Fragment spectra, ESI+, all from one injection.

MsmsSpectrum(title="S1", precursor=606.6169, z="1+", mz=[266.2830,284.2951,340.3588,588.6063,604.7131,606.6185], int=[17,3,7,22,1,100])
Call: The ion is C40H80NO2+. (p = 1.00). RT 517 s.

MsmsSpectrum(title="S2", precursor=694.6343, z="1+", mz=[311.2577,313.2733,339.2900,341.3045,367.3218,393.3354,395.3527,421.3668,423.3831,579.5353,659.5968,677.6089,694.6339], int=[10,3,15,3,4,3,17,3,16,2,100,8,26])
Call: Likely formula C43H80O5 ([M+NH4]+, ion C43H84NO5+). Class: Glycerolipids. (p = 0.99). RT 537 s.

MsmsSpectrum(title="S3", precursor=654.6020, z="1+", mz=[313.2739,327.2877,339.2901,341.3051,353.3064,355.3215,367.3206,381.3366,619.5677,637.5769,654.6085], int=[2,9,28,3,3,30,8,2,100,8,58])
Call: Head-group and chain ions give diacylglycerol: DG 18:1_19:0, C40H76O5, [M+NH4]+. Chain lengths come from the fragments; sn-positions and double-bond positions are open. RT 517 s.

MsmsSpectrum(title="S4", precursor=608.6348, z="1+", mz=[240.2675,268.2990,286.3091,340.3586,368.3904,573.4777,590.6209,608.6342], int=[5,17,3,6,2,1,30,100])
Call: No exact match. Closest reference: Cer 40:0;O2 ([M+H]+ 624.6289), shifted by -15.9949 (-O). (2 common, 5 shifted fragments) That gives C40H81NO2 ([M+H]+). Suggests one oxygen fewer (a deoxy form). The formula is firmer than the structure. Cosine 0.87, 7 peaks. RT 537 s.

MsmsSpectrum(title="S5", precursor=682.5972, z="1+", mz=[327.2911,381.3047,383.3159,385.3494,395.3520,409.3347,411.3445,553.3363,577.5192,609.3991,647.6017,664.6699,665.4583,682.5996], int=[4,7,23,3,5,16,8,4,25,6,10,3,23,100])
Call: triacylglycerol; TG 38:1; C41H76O6; [M+NH4]+. Only the total of carbons and double bonds is known. RT 535 s.

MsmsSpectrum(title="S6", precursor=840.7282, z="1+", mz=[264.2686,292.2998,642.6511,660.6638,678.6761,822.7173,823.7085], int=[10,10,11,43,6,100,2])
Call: Likely formula C50H97NO8 ([M+H]+, ion C50H98NO8+). (p = 0.99). RT 528 s.

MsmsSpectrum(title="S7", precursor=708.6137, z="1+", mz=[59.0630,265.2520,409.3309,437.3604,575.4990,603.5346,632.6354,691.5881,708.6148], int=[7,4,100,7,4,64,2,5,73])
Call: [M+NH4]+ of TG 40:2, C43H78O6 (rule-based lipid annotation). Sum composition; the individual chains are not resolved. RT 535 s.

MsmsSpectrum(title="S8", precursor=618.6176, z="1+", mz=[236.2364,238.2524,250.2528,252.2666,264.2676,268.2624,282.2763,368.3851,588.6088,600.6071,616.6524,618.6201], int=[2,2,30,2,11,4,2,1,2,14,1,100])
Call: The ion is C41H80NO2+. (p = 0.99). RT 524 s.

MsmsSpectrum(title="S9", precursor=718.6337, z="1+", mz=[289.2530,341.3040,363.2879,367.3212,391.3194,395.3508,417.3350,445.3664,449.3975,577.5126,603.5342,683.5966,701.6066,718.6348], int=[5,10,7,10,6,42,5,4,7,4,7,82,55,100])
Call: Fragments are those of a diacylglycerol. Mass fits DG 42:4, C45H80O5, as [M+NH4]+. RT 530 s.

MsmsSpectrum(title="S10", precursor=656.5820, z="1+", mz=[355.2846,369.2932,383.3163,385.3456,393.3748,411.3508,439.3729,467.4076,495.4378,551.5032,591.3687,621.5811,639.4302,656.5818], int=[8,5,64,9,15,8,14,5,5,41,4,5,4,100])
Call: triacylglycerol; TG 36:0; C39H74O6; [M+NH4]+. RT 529 s.

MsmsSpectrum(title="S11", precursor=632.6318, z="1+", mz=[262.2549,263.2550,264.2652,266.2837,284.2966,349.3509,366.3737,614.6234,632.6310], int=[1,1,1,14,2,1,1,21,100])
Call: The ion is C42H82NO2+. (p = 1.00). RT 519 s.

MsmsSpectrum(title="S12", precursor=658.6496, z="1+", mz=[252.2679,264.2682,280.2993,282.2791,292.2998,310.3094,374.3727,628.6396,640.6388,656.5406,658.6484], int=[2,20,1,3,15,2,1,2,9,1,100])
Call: Fragments are those of a ceramide. Mass fits Cer 44:2;O2, C44H85NO3, as [M+H-H2O]+. RT 535 s.

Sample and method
Source: Homo sapiens
Medium: delipidated serum DMEM
Genotype: vector control
Material: HuH-7_Lok liver cell line cells
Strain: HuH-7_Lok
Dose: 200 µM oleate for 24 h
Treatment: BSA-oleate
Project: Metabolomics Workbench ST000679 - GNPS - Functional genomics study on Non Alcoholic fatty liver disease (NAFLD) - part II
